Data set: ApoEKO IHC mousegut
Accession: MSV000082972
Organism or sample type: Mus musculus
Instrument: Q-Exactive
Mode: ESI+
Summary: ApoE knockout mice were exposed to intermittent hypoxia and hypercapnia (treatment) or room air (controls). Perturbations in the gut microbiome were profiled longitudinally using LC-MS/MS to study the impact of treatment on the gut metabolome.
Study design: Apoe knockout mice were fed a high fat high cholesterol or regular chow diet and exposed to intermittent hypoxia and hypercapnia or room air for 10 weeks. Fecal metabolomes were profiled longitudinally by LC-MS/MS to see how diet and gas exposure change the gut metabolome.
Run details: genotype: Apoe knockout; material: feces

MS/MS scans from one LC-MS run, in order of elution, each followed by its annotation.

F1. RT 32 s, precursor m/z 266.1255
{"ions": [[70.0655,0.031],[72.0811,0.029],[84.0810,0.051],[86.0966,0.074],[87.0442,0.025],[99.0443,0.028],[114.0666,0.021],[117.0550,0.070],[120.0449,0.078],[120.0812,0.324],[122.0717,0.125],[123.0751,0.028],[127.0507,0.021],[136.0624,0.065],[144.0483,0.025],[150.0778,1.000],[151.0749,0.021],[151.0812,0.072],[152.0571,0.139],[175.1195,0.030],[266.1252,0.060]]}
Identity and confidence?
Likely formula C11H15N5O3 ([M+H]+, ion C11H16N5O3+).
Peak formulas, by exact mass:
- 266.1252 C11H16N5O3+ (precursor)
- 152.0571 C5H6N5O+
- 150.0778 C6H8N5+
- 136.0624 C5H6N5+
- 122.0717 C6H8N3+
- 120.0812 C8H10N+
- 120.0449 C7H6NO+
- 117.0550 C5H9O3+
- 86.0966 C5H12N+
- 84.0810 C5H10N+

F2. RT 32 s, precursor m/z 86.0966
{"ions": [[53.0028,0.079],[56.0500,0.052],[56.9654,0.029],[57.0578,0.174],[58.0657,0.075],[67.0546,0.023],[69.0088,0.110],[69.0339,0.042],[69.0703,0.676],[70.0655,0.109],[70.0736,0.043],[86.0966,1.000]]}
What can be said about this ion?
Composition C5H12N+; not identified further. Possibly formed in the source.
Peak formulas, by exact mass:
- 86.0966 C5H12N+ (precursor)
- 70.0655 C4H8N+ loss of CH4
- 69.0703 C5H9+ loss of NH3
- 58.0657 C3H8N+ loss of C2H4
- 56.0500 C3H6N+ loss of C2H6

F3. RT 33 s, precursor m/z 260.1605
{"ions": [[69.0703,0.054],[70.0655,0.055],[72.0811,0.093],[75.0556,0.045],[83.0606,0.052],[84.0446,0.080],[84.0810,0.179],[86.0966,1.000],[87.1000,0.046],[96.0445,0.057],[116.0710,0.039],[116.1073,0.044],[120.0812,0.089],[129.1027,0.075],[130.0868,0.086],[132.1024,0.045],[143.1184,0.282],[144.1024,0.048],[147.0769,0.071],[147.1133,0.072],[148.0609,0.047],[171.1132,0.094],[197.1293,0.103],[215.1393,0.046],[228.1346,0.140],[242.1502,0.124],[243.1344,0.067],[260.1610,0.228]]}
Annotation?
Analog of Gly-Ile (CCC(C)C(NC(=O)CN)C(=O)O); mass difference +71.0371, +C3H5NO. (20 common, 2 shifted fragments) So [M+H]+ of C11H21N3O4. The formula is firmer than the structure.
Peak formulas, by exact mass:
- 260.1610 C11H22N3O4+ (precursor)
- 243.1344 C11H19N2O4+ loss of NH3
- 242.1502 C11H20N3O3+ loss of H2O
- 215.1393 C10H19N2O3+ loss of CH3NO
- 197.1293 C10H17N2O2+ loss of CH5NO2
- 171.1132 C8H15N2O2+ loss of C3H7NO2
- 147.1133 C6H15N2O2+
- 144.1024 C7H14NO2+
- 143.1184 C7H15N2O+
- 132.1024 C6H14NO2+
- 130.0868 C6H12NO2+
- 129.1027 C6H13N2O+
- 120.0812 C8H10N+
- 116.0710 C5H10NO2+
- 86.0966 C5H12N+
- 84.0810 C5H10N+
- 84.0446 C4H6NO+
- 75.0556 C2H7N2O+
- 72.0811 C4H10N+
- 70.0655 C4H8N+
- 69.0703 C5H9+

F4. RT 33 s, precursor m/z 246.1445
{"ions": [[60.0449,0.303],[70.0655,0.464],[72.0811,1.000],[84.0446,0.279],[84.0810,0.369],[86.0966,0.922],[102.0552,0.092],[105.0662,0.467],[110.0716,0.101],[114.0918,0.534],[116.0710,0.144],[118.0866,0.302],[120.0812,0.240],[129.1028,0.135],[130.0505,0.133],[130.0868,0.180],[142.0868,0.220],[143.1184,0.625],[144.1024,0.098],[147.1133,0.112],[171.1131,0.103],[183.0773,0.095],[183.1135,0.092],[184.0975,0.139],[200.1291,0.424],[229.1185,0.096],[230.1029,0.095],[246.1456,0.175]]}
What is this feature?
Likely formula C10H19N3O4 ([M+H]+, ion C10H20N3O4+). Class: Carboxylic acids and derivatives.
Peak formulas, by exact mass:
- 246.1456 C10H20N3O4+ (precursor)
- 229.1185 C10H17N2O4+ loss of NH3
- 184.0975 C9H14NO3+ loss of CH6N2O
- 183.1135 C9H15N2O2+ loss of CH5NO2
- 183.0773 C8H11N2O3+ loss of C2H9NO
- 171.1131 C8H15N2O2+ loss of C2H5NO2
- 147.1133 C6H15N2O2+ loss of C4H5NO2
- 144.1024 C7H14NO2+
- 143.1184 C7H15N2O+
- 142.0868 C7H12NO2+
- 130.0868 C6H12NO2+
- 130.0505 C5H8NO3+
- 129.1028 C6H13N2O+
- 120.0812 C8H10N+
- 118.0866 C5H12NO2+
- 116.0710 C5H10NO2+
- 114.0918 C6H12NO+
- 110.0716 C5H8N3+
- 105.0662 C3H9N2O2+
- 102.0552 C4H8NO2+
- 86.0966 C5H12N+
- 84.0810 C5H10N+
- 84.0446 C4H6NO+
- 72.0811 C4H10N+
- 70.0655 C4H8N+
- 60.0449 C2H6NO+
Possible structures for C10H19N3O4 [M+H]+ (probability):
- Gly-Leu-Gly, CC(C)CC(NC(=O)CN)C(=O)NCC(=O)O 10%
- Gly-Ile-Gly, CCC(C)C(NC(=O)CN)C(=O)NCC(=O)O 6%
- something else 84%

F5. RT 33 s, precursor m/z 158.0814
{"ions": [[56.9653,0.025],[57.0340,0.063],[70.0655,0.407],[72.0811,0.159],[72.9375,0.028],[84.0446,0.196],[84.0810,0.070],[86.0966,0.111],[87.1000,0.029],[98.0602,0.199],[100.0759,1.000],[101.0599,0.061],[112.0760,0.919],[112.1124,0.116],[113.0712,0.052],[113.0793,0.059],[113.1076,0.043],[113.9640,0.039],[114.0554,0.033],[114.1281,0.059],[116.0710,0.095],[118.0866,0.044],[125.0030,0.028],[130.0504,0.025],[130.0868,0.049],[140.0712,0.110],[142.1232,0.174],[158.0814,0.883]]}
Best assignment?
Likely formula C7H11NO3 ([M+H]+, ion C7H12NO3+).
Peak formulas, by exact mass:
- 158.0814 C7H12NO3+ (precursor)
- 140.0712 C7H10NO2+ loss of H2O
- 130.0868 C6H12NO2+ loss of CO
- 116.0710 C5H10NO2+ loss of C2H2O
- 112.0760 C6H10NO+ loss of CH2O2
- 101.0599 C5H9O2+ loss of C2H3NO
- 100.0759 C5H10NO+ loss of C2H2O2
- 98.0602 C5H8NO+ loss of C2H4O2
- 86.0966 C5H12N+ loss of C2O3
- 84.0810 C5H10N+ loss of C2H2O3
- 84.0446 C4H6NO+ loss of C3H6O2
- 72.0811 C4H10N+ loss of C3H2O3
- 70.0655 C4H8N+ loss of C3H4O3
- 57.0340 C3H5O+
Possible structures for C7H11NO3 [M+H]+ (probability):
- N-acetylproline, CC(=O)N1CCCC1C(=O)O 19%
- something else 81%

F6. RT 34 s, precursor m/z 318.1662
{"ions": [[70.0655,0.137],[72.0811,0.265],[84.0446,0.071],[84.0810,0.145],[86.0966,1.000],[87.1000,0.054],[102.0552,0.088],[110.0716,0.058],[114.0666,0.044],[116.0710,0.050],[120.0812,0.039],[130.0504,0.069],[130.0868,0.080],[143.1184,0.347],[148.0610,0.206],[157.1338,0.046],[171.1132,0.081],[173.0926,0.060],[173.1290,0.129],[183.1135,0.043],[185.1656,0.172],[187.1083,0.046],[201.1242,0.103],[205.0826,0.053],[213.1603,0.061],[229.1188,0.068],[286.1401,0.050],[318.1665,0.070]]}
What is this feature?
Likely formula C13H23N3O6 ([M+H]+, ion C13H24N3O6+). Class: Polypeptides.
Peak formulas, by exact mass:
- 318.1665 C13H24N3O6+ (precursor)
- 286.1401 C12H20N3O5+ loss of CH4O
- 229.1188 C10H17N2O4+ loss of C3H7NO2
- 213.1603 C11H21N2O2+
- 205.0826 C7H13N2O5+
- 201.1242 C9H17N2O3+
- 187.1083 C8H15N2O3+
- 185.1656 C10H21N2O+
- 183.1135 C9H15N2O2+
- 173.1290 C8H17N2O2+
- 173.0926 C7H13N2O3+
- 171.1132 C8H15N2O2+
- 157.1338 C8H17N2O+
- 148.0610 C5H10NO4+
- 143.1184 C7H15N2O+
- 130.0868 C6H12NO2+
- 130.0504 C5H8NO3+
- 116.0710 C5H10NO2+
- 114.0666 C4H8N3O+
- 110.0716 C5H8N3+
- 102.0552 C4H8NO2+
- 86.0966 C5H12N+
- 84.0810 C5H10N+
- 84.0446 C4H6NO+
- 72.0811 C4H10N+
- 70.0655 C4H8N+

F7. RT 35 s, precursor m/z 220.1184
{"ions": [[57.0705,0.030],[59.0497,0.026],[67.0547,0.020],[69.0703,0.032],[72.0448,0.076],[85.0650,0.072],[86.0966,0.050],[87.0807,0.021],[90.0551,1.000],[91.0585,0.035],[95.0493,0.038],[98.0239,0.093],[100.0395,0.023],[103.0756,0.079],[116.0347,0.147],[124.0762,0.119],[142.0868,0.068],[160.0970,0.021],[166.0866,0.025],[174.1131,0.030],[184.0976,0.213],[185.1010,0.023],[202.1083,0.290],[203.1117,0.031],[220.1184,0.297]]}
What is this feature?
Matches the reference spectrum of pantothenic acid. Formula C9H17NO5, ion [M+H]+, structure CC(C)(CO)C(O)C(=O)NCCC(=O)O. Compound class: Organic oxygen compounds > Organooxygen compounds.
Peak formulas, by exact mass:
- 220.1184 C9H18NO5+ (precursor)
- 202.1083 C9H16NO4+ loss of H2O
- 184.0976 C9H14NO3+ loss of 2 H2O
- 174.1131 C8H16NO3+ loss of CH2O2
- 166.0866 C9H12NO2+ loss of 3 H2O
- 160.0970 C7H14NO3+ from *CNC(=O)C(O)C(C)(C)CO
- 142.0868 C7H12NO2+ loss of C2H6O3
- 124.0762 C7H10NO+ loss of C2H8O4
- 116.0347 C4H6NO3+ from *C(=O)NCCC(=O)O
- 103.0756 C5H11O2+ from *C(O)C(C)(C)CO
- 100.0395 C4H6NO2+
- 98.0239 C4H4NO2+
- 95.0493 C6H7O+
- 90.0551 C3H8NO2+
- 87.0807 C5H11O+
- 86.0966 C5H12N+
- 85.0650 C5H9O+
- 72.0448 C3H6NO+
- 69.0703 C5H9+
- 67.0547 C5H7+
- 59.0497 C3H7O+
- 57.0705 C4H9+

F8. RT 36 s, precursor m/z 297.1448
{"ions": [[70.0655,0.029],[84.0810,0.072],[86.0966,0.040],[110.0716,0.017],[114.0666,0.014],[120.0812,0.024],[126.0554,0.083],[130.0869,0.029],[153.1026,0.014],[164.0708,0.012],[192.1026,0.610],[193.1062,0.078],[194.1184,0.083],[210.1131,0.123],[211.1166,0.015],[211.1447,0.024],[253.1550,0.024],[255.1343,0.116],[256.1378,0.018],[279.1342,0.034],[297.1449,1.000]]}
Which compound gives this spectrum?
Likely formula C14H20N2O5 ([M+H]+, ion C14H21N2O5+).
Peak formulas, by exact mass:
- 297.1449 C14H21N2O5+ (precursor)
- 279.1342 C14H19N2O4+ loss of H2O
- 255.1343 C12H19N2O4+ loss of C2H2O
- 210.1131 C11H16NO3+ loss of C3H5NO2
- 194.1184 C11H16NO2+
- 192.1026 C11H14NO2+
- 130.0869 C6H12NO2+
- 126.0554 C6H8NO2+
- 86.0966 C5H12N+
- 84.0810 C5H10N+
- 70.0655 C4H8N+
Possible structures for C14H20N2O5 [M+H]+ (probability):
- CC(=O)NC(CCCCn1cc(O)c(=O)cc1C)C(=O)O (in silico) 10%
- CC(=O)NC(CCCCn1ccc(=O)c(O)c1C)C(=O)O (in silico) 5%
- CC(=O)NC(CCCCNCC(=O)c1ccco1)C(=O)O (in silico) 3%
- something else 82%

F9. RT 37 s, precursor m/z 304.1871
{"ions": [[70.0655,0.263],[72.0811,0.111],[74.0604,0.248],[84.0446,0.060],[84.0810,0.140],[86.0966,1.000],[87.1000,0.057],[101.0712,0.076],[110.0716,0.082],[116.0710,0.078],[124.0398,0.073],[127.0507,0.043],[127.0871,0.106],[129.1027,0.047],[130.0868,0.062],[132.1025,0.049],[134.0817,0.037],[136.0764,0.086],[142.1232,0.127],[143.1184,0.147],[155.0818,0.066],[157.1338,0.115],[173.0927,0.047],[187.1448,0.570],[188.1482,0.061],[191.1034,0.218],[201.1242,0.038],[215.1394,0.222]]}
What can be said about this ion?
Likely formula C13H25N3O5 ([M+H]+, ion C13H26N3O5+). Class: Polypeptides.
Peak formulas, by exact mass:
- 215.1394 C10H19N2O3+ loss of C3H7NO2
- 191.1034 C7H15N2O4+
- 187.1448 C9H19N2O2+
- 173.0927 C7H13N2O3+
- 157.1338 C8H17N2O+
- 155.0818 C7H11N2O2+
- 143.1184 C7H15N2O+
- 142.1232 C8H16NO+
- 136.0764 C8H10NO+
- 132.1025 C6H14NO2+
- 130.0868 C6H12NO2+
- 129.1027 C6H13N2O+
- 127.0871 C6H11N2O+
- 127.0507 C5H7N2O2+
- 124.0398 C6H6NO2+
- 116.0710 C5H10NO2+
- 110.0716 C5H8N3+
- 101.0712 C4H9N2O+
- 86.0966 C5H12N+
- 84.0810 C5H10N+
- 84.0446 C4H6NO+
- 74.0604 C3H8NO+
- 72.0811 C4H10N+
- 70.0655 C4H8N+
Possible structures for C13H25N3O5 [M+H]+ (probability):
- Ile-Thr-Ala, CCC(C)C(N)C(=O)NC(C(=O)NC(C)C(=O)O)C(C)O 45%
- Leu-Thr-Ala, CC(C)CC(N)C(=O)NC(C(=O)NC(C)C(=O)O)C(C)O 6%
- something else 49%

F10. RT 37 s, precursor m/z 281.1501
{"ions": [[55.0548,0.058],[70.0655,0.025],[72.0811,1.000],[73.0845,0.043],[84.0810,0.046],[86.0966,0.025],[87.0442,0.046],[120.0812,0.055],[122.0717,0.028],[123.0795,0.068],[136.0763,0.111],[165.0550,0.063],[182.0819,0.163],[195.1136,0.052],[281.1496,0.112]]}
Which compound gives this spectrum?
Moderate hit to Val-Tyr, CC(C)C(N)C(=O)NC(Cc1ccc(O)cc1)C(=O)O; C14H20N2O4 as [M+H]+. The formula is firmer than the structure.
Peak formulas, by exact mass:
- 281.1496 C14H21N2O4+ (precursor)
- 182.0819 C9H12NO3+ loss of C5H9NO
- 165.0550 C9H9O3+
- 136.0763 C8H10NO+
- 72.0811 C4H10N+
- 55.0548 C4H7+

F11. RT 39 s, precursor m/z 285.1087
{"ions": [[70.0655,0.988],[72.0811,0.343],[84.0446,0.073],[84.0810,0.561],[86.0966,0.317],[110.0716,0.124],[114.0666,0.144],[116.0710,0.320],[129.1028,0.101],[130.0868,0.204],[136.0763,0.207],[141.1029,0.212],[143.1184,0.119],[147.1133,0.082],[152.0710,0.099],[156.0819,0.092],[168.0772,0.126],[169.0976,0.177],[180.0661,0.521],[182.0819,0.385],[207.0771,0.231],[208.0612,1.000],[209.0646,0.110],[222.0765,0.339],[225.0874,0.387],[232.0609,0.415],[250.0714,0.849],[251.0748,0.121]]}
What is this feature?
Composition C12H17N2O6+; not identified further.
Peak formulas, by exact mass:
- 250.0714 C12H12NO5+ loss of H2O + NH3
- 232.0609 C12H10NO4+ loss of 2 H2O + NH3
- 225.0874 C10H13N2O4+ loss of C2H4O2
- 222.0765 C11H12NO4+ loss of CH5NO2
- 208.0612 C10H10NO4+ loss of C2H7NO2
- 207.0771 C10H11N2O3+ loss of C2H6O3
- 182.0819 C9H12NO3+
- 180.0661 C9H10NO3+
- 169.0976 C8H13N2O2+
- 156.0819 C11H10N+
- 152.0710 C8H10NO2+
- 141.1029 C7H13N2O+
- 136.0763 C8H10NO+
- 130.0868 C6H12NO2+
- 129.1028 C6H13N2O+
- 116.0710 C5H10NO2+
- 86.0966 C5H12N+
- 84.0810 C5H10N+
- 84.0446 C4H6NO+
- 72.0811 C4H10N+
- 70.0655 C4H8N+

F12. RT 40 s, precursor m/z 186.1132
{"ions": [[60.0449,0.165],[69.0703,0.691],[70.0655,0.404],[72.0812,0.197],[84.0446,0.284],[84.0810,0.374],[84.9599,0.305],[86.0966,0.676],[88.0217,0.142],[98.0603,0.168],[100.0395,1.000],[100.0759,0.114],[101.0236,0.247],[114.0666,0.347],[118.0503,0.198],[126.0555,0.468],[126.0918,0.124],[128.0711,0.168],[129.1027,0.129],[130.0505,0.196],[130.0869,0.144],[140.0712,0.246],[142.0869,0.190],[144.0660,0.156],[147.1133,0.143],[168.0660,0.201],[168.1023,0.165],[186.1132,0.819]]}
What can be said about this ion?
Composition C9H16NO3+; not identified further.
Peak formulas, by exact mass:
- 186.1132 C9H16NO3+ (precursor)
- 168.1023 C9H14NO2+ loss of H2O
- 144.0660 C6H10NO3+ loss of C3H6
- 142.0869 C7H12NO2+ loss of C2H4O
- 140.0712 C7H10NO2+ loss of C2H6O
- 130.0869 C6H12NO2+ loss of C3H4O
- 130.0505 C5H8NO3+ loss of C4H8
- 128.0711 C6H10NO2+ loss of C3H6O
- 126.0918 C7H12NO+ loss of C2H4O2
- 126.0555 C6H8NO2+ loss of C3H8O
- 118.0503 C4H8NO3+ loss of C5H8
- 101.0236 C4H5O3+ loss of C5H11N
- 100.0759 C5H10NO+ loss of C4H6O2
- 100.0395 C4H6NO2+ loss of C5H10O
- 98.0603 C5H8NO+ loss of C4H8O2
- 86.0966 C5H12N+
- 84.0810 C5H10N+
- 84.0446 C4H6NO+
- 72.0812 C4H10N+
- 70.0655 C4H8N+
- 69.0703 C5H9+
- 60.0449 C2H6NO+

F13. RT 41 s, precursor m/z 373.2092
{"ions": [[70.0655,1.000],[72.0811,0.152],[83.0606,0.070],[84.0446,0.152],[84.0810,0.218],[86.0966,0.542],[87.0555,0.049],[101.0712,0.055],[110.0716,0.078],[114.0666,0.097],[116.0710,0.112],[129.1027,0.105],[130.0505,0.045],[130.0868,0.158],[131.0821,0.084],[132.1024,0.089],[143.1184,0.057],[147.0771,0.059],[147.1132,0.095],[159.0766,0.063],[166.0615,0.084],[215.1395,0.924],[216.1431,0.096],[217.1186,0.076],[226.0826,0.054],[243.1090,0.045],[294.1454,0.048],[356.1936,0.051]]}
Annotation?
Likely formula C16H28N4O6 ([M+H]+, ion C16H29N4O6+). Class: Polypeptides.
Peak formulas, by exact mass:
- 294.1454 C14H20N3O4+ loss of C2H9NO2
- 243.1090 C9H15N4O4+
- 226.0826 C9H12N3O4+
- 217.1186 C9H17N2O4+
- 215.1395 C10H19N2O3+
- 166.0615 C7H8N3O2+
- 159.0766 C6H11N2O3+
- 147.1132 C6H15N2O2+
- 147.0771 C5H11N2O3+
- 143.1184 C7H15N2O+
- 132.1024 C6H14NO2+
- 131.0821 C5H11N2O2+
- 130.0868 C6H12NO2+
- 130.0505 C5H8NO3+
- 129.1027 C6H13N2O+
- 116.0710 C5H10NO2+
- 114.0666 C4H8N3O+
- 110.0716 C5H8N3+
- 101.0712 C4H9N2O+
- 87.0555 C3H7N2O+
- 86.0966 C5H12N+
- 84.0810 C5H10N+
- 84.0446 C4H6NO+
- 83.0606 C4H7N2+
- 72.0811 C4H10N+
- 70.0655 C4H8N+
Possible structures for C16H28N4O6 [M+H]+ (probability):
- CC(NC(=O)C(N)CO)C(=O)N1CCCC1C(=O)NC(C(=O)O)C(C)C (in silico) 6%
- CC(N)C(=O)NC(CO)C(=O)N1CCCC1C(=O)NC(C(=O)O)C(C)C (in silico) 6%
- something else 88%

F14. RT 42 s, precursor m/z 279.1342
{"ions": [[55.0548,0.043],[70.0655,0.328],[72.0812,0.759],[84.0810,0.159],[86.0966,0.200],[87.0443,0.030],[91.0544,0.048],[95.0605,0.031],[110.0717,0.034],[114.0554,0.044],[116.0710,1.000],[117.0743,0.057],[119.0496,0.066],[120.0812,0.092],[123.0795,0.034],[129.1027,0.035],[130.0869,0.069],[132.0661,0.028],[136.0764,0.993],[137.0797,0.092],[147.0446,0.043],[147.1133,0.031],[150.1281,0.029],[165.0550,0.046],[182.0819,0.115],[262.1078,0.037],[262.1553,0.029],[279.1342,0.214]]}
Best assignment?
Level 3: C14H18N2O4 | [M+H]+ | tyrosyl-proline or isomer | O=C(C(N)Cc1ccc(O)cc1)N1CCCC1C(=O)O. Compound class: Organic acids and derivatives / Carboxylic acids and derivatives.
Peak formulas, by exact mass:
- 279.1342 C14H19N2O4+ (precursor)
- 262.1078 C14H16NO4+ loss of NH3
- 147.0446 C9H7O2+
- 136.0764 C8H10NO+
- 120.0812 C8H10N+
- 119.0496 C8H7O+
- 116.0710 C5H10NO2+
- 114.0554 C5H8NO2+
- 91.0544 C7H7+
- 86.0966 C5H12N+
- 84.0810 C5H10N+
- 72.0812 C4H10N+
- 70.0655 C4H8N+

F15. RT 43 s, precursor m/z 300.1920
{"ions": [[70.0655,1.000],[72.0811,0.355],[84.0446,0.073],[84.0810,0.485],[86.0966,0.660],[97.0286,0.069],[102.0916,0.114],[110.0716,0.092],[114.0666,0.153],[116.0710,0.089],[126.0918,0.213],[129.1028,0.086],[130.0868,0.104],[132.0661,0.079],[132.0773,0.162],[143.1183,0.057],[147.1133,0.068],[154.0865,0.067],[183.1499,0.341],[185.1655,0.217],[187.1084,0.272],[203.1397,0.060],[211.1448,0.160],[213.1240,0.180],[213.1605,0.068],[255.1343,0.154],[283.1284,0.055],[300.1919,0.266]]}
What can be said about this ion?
Likely formula C14H25N3O4 ([M+H]+, ion C14H26N3O4+).
Peak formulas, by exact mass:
- 300.1919 C14H26N3O4+ (precursor)
- 255.1343 C12H19N2O4+ loss of C2H7N
- 213.1605 C11H21N2O2+ loss of C3H5NO2
- 213.1240 C10H17N2O3+ loss of C4H9NO
- 211.1448 C11H19N2O2+ loss of C3H7NO2
- 203.1397 C9H19N2O3+ loss of C5H7NO
- 187.1084 C8H15N2O3+
- 185.1655 C10H21N2O+
- 183.1499 C10H19N2O+
- 154.0865 C8H12NO2+
- 147.1133 C6H15N2O2+
- 143.1183 C7H15N2O+
- 132.0773 C4H10N3O2+
- 132.0661 C5H10NO3+
- 130.0868 C6H12NO2+
- 129.1028 C6H13N2O+
- 126.0918 C7H12NO+
- 116.0710 C5H10NO2+
- 114.0666 C4H8N3O+
- 110.0716 C5H8N3+
- 102.0916 C5H12NO+
- 97.0286 C5H5O2+
- 86.0966 C5H12N+
- 84.0810 C5H10N+
- 84.0446 C4H6NO+
- 72.0811 C4H10N+
- 70.0655 C4H8N+
Possible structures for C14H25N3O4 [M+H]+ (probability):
- Pro-Ile-Ala, CCC(C)C(NC(=O)C1CCCN1)C(=O)NC(C)C(=O)O 25%
- Leu-Ala-Pro, CC(C)CC(N)C(=O)NC(C)C(=O)N1CCCC1C(=O)O 4%
- something else 71%

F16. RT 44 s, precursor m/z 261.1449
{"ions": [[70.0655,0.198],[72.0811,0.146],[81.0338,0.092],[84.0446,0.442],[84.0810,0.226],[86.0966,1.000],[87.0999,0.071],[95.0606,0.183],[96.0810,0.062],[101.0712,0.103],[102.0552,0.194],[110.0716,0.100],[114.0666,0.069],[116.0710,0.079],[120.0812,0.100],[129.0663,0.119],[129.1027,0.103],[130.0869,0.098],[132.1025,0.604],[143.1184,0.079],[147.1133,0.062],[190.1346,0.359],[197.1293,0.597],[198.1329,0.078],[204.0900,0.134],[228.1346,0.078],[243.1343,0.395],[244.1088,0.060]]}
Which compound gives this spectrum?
Likely formula C11H20N2O5 ([M+H]+, ion C11H21N2O5+). Class: Carboxylic acids and derivatives.
Peak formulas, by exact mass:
- 243.1343 C11H19N2O4+ loss of H2O
- 197.1293 C10H17N2O2+ loss of CH2O2 + H2O
- 147.1133 C6H15N2O2+
- 143.1184 C7H15N2O+
- 132.1025 C6H14NO2+
- 130.0869 C6H12NO2+
- 129.1027 C6H13N2O+
- 129.0663 C5H9N2O2+
- 120.0812 C8H10N+
- 116.0710 C5H10NO2+
- 102.0552 C4H8NO2+
- 101.0712 C4H9N2O+
- 96.0810 C6H10N+
- 95.0606 C5H7N2+
- 86.0966 C5H12N+
- 84.0810 C5H10N+
- 84.0446 C4H6NO+
- 81.0338 C5H5O+
- 72.0811 C4H10N+
- 70.0655 C4H8N+
Possible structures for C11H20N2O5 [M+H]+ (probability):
- Glu-Leu, CC(C)CC(NC(=O)C(N)CCC(=O)O)C(=O)O 19%
- glutamylisoleucine, CCC(C)C(NC(=O)C(N)CCC(=O)O)C(=O)O 10%
- something else 71%

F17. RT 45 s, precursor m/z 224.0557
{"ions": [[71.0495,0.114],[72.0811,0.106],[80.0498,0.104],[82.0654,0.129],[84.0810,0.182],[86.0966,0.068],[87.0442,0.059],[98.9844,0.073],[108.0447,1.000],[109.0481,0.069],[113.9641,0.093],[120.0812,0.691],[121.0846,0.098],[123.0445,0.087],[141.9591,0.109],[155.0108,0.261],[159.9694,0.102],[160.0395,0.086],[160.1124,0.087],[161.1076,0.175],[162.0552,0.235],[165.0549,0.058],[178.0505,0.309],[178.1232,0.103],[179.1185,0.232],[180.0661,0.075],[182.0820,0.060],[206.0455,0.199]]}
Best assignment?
Likely formula C10H9NO5 ([M+H]+, ion C10H10NO5+).
Peak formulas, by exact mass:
- 206.0455 C10H8NO4+ loss of H2O
- 180.0661 C9H10NO3+ loss of CO2
- 178.0505 C9H8NO3+ loss of CH2O2
- 165.0549 C9H9O3+ loss of CHNO2
- 162.0552 C9H8NO2+ loss of CH2O3
- 160.0395 C9H6NO2+ loss of CH2O2 + H2O
- 123.0445 C7H7O2+
- 108.0447 C6H6NO+
- 87.0442 C4H7O2+
- 80.0498 C5H6N+
- 71.0495 C4H7O+

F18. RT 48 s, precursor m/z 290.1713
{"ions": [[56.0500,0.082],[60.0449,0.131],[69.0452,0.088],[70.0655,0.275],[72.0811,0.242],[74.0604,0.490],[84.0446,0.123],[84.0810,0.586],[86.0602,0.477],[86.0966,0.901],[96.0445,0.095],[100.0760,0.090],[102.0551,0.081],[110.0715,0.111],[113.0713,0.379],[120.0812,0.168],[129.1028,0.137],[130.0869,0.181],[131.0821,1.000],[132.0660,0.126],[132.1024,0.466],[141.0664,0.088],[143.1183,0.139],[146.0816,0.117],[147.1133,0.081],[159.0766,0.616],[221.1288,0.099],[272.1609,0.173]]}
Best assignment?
Likely formula C12H23N3O5 ([M+H]+, ion C12H24N3O5+). Class: Carboxylic acids and derivatives.
Peak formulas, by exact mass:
- 272.1609 C12H22N3O4+ loss of H2O
- 159.0766 C6H11N2O3+
- 147.1133 C6H15N2O2+
- 146.0816 C6H12NO3+
- 143.1183 C7H15N2O+
- 141.0664 C6H9N2O2+
- 132.1024 C6H14NO2+
- 132.0660 C5H10NO3+
- 131.0821 C5H11N2O2+
- 130.0869 C6H12NO2+
- 129.1028 C6H13N2O+
- 120.0812 C8H10N+
- 113.0713 C5H9N2O+
- 110.0715 C5H8N3+
- 102.0551 C4H8NO2+
- 100.0760 C5H10NO+
- 96.0445 C5H6NO+
- 86.0966 C5H12N+
- 86.0602 C4H8NO+
- 84.0810 C5H10N+
- 84.0446 C4H6NO+
- 74.0604 C3H8NO+
- 72.0811 C4H10N+
- 70.0655 C4H8N+
- 69.0452 C3H5N2+
- 60.0449 C2H6NO+
- 56.0500 C3H6N+
Possible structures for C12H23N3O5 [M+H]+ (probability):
- Gly-Thr-Leu, CC(C)CC(NC(=O)C(NC(=O)CN)C(C)O)C(=O)O 14%
- Gly-Thr-Ile, CCC(C)C(NC(=O)C(NC(=O)CN)C(C)O)C(=O)O 3%
- something else 83%

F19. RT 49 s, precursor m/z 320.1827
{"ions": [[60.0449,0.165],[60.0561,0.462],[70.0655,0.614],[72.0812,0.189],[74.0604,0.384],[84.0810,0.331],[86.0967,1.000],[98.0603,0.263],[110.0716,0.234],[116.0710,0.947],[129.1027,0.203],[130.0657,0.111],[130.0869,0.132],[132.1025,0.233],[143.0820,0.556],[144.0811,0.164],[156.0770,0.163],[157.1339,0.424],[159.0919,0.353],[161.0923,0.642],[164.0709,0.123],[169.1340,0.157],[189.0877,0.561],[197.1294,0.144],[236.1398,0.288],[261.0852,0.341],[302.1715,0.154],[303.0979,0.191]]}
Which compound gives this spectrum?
Likely formula C13H25N3O6 ([M+H]+, ion C13H26N3O6+). Class: Carboxylic acids and derivatives.
Peak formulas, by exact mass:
- 302.1715 C13H24N3O5+ loss of H2O
- 236.1398 C12H18N3O2+ loss of CH8O4
- 197.1294 C10H17N2O2+
- 189.0877 C7H13N2O4+
- 169.1340 C9H17N2O+
- 164.0709 C9H10NO2+
- 161.0923 C6H13N2O3+
- 159.0919 C10H11N2+
- 157.1339 C8H17N2O+
- 156.0770 C6H10N3O2+
- 144.0811 C10H10N+
- 143.0820 C6H11N2O2+
- 132.1025 C6H14NO2+
- 130.0869 C6H12NO2+
- 130.0657 C9H8N+
- 129.1027 C6H13N2O+
- 116.0710 C5H10NO2+
- 110.0716 C5H8N3+
- 98.0603 C5H8NO+
- 86.0967 C5H12N+
- 84.0810 C5H10N+
- 74.0604 C3H8NO+
- 72.0812 C4H10N+
- 70.0655 C4H8N+
- 60.0449 C2H6NO+
Possible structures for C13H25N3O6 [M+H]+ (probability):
- Ser-Thr-Ile, CCC(C)C(NC(=O)C(NC(=O)C(N)CO)C(C)O)C(=O)O 11%
- Ser-Thr-Leu, CC(C)CC(NC(=O)C(NC(=O)C(N)CO)C(C)O)C(=O)O 9%
- something else 80%

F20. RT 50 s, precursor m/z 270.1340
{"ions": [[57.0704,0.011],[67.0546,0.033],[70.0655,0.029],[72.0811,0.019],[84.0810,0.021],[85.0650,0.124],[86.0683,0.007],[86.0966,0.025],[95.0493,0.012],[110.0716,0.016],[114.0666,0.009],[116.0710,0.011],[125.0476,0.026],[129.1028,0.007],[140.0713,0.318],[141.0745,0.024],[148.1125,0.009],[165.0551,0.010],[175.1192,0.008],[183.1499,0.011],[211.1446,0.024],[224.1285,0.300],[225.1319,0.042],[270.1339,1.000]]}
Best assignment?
Composition C13H20NO5+; not identified further. Another ion of the same compound would help confirm this.
Peak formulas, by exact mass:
- 270.1339 C13H20NO5+ (precursor)
- 224.1285 C12H18NO3+ loss of CH2O2
- 140.0713 C7H10NO2+
- 86.0966 C5H12N+
- 85.0650 C5H9O+
- 84.0810 C5H10N+
- 72.0811 C4H10N+
- 70.0655 C4H8N+
- 67.0546 C5H7+
